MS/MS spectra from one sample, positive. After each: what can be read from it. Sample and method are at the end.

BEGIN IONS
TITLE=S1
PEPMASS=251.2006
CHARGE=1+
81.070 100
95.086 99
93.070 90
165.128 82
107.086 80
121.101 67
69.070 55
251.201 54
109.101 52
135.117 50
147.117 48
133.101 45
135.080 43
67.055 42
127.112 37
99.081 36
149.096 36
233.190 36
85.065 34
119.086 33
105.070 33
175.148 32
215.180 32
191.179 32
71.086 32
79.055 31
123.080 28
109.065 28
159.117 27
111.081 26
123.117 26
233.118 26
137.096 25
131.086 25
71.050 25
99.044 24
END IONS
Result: Main product ions: 95.086 C7H11+, 81.070 C6H9+. Ion formula C16H27O2+; adduct and structure open. Retention time: 3.6 min.

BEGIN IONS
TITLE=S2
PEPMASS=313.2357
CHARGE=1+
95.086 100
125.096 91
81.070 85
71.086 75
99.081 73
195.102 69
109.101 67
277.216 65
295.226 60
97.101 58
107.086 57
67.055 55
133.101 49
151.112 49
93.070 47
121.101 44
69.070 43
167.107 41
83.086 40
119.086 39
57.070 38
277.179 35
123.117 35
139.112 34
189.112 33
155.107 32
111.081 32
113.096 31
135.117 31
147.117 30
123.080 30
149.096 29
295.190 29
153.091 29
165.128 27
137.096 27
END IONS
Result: Main product ions: 125.096 C8H13O+, 95.086 C7H11+, 81.070 C6H9+, 71.086 C5H11+. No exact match. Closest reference: FA 18:3;O ([M+H]+ 295.2268), shifted by +18.0106 (+H2O). That gives C18H33O4+. Treat the relationship as a lead only. Retention time: 3.7 min.

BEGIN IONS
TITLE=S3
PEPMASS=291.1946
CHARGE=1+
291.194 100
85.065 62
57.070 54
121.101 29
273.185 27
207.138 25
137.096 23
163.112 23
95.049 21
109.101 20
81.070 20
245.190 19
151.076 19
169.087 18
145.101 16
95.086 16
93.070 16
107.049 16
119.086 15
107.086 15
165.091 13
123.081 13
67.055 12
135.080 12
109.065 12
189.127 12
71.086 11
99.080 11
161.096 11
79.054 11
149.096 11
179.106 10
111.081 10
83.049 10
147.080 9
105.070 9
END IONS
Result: Main product ions: 273.185 C18H25O2+, 121.101 C9H13+, 85.065 C5H9O+, 57.070 C4H9+. Ion formula C18H27O3+; adduct and structure open. Retention time: 3.7 min.

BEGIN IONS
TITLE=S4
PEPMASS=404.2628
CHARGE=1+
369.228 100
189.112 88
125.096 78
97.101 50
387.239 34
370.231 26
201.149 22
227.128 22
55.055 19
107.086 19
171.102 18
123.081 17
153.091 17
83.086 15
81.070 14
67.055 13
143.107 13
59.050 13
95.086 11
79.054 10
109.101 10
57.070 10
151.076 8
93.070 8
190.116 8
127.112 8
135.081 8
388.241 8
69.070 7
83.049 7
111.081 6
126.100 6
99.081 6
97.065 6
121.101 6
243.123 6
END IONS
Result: C20H38NO7+; most likely C20H34O7 as [M+NH4]+. No structure assigned. Retention time: 3.7 min.

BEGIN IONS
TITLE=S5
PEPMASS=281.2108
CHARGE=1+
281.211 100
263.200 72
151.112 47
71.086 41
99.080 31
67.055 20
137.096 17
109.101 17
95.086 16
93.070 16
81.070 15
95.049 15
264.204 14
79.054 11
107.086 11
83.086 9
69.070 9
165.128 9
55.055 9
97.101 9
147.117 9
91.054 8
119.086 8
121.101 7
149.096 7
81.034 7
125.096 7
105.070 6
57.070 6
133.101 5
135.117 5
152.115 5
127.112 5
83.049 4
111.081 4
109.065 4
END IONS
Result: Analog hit: FA 18:3;O2 | [M+H-H2O]+ | delta -12.0000 | -C. Ion formula C17H29O3+. The scaffold is a hypothesis. Retention time: 3.7 min.

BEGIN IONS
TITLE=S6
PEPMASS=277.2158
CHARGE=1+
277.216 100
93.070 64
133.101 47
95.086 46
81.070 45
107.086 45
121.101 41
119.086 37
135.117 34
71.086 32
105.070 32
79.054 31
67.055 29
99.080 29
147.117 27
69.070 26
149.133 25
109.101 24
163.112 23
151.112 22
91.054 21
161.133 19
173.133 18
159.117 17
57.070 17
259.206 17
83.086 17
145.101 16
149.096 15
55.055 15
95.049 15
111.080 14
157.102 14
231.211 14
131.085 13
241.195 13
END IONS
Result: Ion formula C18H29O2+; adduct and structure open. Retention time: 3.7 min.

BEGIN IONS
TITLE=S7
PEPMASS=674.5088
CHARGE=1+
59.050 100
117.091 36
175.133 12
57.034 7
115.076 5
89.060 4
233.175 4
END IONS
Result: C33H68O12, seen as [M+NH4]+; assigned to PPG (11), CC(O)COC(C)COC(C)COC(C)COC(C)COC(C)COC(C)COC(C)COC(C)COC(C)COC(C)CO. Likely class: Organooxygen compounds. Retention time: 3.7 min.
Ranked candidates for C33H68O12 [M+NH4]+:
PPG (11), CC(O)COC(C)COC(C)COC(C)COC(C)COC(C)COC(C)COC(C)COC(C)COC(C)COC(C)CO (94%)
not listed (6%)

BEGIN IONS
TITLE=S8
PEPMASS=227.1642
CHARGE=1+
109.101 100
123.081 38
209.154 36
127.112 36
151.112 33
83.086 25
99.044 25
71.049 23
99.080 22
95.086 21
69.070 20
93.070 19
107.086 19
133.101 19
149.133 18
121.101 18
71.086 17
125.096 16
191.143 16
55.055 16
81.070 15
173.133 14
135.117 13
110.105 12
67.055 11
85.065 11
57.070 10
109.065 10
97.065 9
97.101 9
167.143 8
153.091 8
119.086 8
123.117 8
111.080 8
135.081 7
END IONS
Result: Peaks explained: 209.154 C13H21O2+, 151.112 C10H15O+, 127.112 C8H15O+, 109.101 C8H13+, 99.044 C5H7O2+, 83.086 C6H11+. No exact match. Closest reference: 7-methylidene-10-oxo-4-propan-2-ylundec-5-enoic acid, C=C(C=CC(CCC(=O)O)C(C)C)CCC(C)=O ([M+H]+ 253.1798), shifted by -26.0157 (-C2H2). Formula C13H22O3, [M+H]+. The link is tentative. Retention time: 3.7 min.

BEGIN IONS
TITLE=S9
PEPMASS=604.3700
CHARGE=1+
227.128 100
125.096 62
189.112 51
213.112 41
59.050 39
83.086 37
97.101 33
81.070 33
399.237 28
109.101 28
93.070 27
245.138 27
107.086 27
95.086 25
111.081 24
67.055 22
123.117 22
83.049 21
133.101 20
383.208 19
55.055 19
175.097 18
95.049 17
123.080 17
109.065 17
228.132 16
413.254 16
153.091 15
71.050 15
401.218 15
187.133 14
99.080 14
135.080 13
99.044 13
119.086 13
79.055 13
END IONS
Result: C30H54NO11+; most likely C30H50O11 as [M+NH4]+. No structure assigned. Retention time: 3.7 min.

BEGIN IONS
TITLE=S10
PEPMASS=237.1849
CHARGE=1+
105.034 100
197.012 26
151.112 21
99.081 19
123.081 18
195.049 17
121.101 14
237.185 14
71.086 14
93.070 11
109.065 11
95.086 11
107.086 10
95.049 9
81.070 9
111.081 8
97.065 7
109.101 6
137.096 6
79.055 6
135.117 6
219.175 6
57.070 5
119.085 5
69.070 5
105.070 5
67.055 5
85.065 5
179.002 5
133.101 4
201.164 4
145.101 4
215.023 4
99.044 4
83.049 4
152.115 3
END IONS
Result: C15H25O2+; most likely C15H24O2 as [M+H]+. No structure assigned. Retention time: 3.8 min.

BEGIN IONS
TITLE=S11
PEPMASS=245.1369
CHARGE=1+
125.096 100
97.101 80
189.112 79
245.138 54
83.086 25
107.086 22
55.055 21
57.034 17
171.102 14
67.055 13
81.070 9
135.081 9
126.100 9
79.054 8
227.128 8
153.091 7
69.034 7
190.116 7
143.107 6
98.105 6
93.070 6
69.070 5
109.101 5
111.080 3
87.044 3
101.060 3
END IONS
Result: Assigned ions: 125.096 C8H13O+, 97.101 C7H13+. Ion formula C12H21O5+; adduct and structure open. Retention time: 3.8 min.

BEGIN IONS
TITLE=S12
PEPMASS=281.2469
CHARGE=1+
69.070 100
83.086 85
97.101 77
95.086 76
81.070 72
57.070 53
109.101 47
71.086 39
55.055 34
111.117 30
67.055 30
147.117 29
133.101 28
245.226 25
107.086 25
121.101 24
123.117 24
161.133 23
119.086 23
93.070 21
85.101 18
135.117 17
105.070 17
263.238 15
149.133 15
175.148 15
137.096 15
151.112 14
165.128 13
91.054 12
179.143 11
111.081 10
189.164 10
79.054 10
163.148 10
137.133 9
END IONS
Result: Ion formula C18H33O2+; adduct and structure open. Retention time: 3.8 min.

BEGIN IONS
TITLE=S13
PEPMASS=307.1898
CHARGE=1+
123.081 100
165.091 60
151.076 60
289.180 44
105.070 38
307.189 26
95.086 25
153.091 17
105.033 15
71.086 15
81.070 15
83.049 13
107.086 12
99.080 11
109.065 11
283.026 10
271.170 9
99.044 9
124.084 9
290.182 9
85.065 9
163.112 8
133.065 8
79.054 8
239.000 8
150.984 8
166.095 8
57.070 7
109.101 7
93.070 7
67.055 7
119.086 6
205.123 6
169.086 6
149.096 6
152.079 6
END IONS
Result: Peaks explained: 289.180 C18H25O3+, 165.091 C10H13O2+, 151.076 C9H11O2+. Ion formula C18H27O4+; adduct and structure open. Retention time: 3.8 min.

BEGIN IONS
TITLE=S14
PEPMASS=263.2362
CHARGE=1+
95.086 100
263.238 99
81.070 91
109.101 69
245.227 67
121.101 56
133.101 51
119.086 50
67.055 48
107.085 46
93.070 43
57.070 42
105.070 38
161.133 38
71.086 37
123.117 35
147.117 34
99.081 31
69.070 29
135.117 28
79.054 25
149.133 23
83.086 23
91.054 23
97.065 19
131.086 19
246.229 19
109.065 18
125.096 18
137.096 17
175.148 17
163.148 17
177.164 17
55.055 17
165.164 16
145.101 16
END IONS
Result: Ion formula C18H31O+; adduct and structure open. Retention time: 3.8 min.

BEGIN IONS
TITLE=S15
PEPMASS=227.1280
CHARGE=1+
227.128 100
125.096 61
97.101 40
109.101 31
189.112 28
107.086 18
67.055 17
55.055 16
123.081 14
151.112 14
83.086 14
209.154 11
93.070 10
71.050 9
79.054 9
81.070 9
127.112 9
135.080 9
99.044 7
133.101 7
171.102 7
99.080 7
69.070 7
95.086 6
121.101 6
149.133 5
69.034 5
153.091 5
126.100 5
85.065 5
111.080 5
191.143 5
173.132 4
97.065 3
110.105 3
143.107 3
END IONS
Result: Ion formula C12H19O4+; adduct and structure open. May be an in-source fragment. Retention time: 3.8 min.

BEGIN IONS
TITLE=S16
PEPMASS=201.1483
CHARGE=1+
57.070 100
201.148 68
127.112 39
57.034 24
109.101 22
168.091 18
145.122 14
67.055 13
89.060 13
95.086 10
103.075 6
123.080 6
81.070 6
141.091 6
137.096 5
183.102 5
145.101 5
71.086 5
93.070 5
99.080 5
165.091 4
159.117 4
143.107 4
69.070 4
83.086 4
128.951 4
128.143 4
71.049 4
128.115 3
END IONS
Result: Ion formula C11H21O3+; adduct and structure open. Retention time: 3.8 min.

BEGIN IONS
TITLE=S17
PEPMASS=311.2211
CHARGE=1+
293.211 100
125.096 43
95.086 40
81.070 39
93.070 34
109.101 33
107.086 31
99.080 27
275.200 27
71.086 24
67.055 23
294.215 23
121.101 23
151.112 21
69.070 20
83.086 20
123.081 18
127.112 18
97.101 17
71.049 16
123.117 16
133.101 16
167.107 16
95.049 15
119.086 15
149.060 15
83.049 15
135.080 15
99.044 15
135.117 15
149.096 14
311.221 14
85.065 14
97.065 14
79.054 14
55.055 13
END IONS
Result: Ion formula C18H31O4+; adduct and structure open. Retention time: 3.8 min.

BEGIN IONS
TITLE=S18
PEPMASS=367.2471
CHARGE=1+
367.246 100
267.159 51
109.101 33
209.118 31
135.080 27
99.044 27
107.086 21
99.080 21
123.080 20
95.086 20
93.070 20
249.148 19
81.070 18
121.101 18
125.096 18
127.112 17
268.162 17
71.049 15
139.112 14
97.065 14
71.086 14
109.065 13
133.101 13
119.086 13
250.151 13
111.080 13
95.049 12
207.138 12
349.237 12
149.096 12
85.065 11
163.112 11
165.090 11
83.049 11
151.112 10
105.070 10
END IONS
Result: Peaks explained: 267.159 C15H23O4+, 109.101 C8H13+. Tentative composition C21H35O5+. Retention time: 3.9 min.

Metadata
Organism or sample type: Homo sapiens
Instrument: Q Exactive
This injection: time: day 2; extract: ethanol-water (9:1); material: oral cavity swab; method: C18 reverse phase, positive ESI, Q Exactive
Tags: SEED, untargeted metabolomics, fecal
